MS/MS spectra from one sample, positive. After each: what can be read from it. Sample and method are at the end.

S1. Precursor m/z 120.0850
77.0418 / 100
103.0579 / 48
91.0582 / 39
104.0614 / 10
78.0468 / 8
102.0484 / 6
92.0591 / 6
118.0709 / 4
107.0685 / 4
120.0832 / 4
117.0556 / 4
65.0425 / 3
Composition C5H14NS+; not identified further. Retention 40 s.
Assigned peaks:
77.0418 = C3H9S+ (C2H5N lost)
91.0582 = C4H11S+ (CH3N lost)
103.0579 = C5H11S+ (NH3 lost)

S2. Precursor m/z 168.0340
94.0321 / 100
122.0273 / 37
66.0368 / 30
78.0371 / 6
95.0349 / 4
Best formula C4H9NO4S as [M+H]+; not identified further. Retention 119 s.
Assigned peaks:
78.0371 = C2H8NS+ (C2H2O4 lost)
94.0321 = C2H8NOS+ (C2H2O3 lost)
122.0273 = C3H8NO2S+ (CH2O2 lost)

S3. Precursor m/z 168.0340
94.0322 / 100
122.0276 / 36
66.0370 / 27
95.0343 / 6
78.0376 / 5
Best formula C4H9NO4S as [M+H]+; not identified further. Retention 120 s.
Assigned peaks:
78.0376 = C2H8NS+ (C2H2O4 lost)
94.0322 = C2H8NOS+ (C2H2O3 lost)
122.0276 = C3H8NO2S+ (CH2O2 lost)

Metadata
Organism: Bacillus velezensis and Rhizoctonia solani
Mass spectrometer: Xevo G2 Q-Tof
Preparation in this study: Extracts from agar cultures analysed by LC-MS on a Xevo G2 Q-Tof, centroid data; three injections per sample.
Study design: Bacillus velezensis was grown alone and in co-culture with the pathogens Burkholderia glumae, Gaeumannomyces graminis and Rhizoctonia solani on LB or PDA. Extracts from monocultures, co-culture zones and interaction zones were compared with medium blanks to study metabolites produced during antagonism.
Treatment: co-culture with R. solani
Setting: interaction zone
Project: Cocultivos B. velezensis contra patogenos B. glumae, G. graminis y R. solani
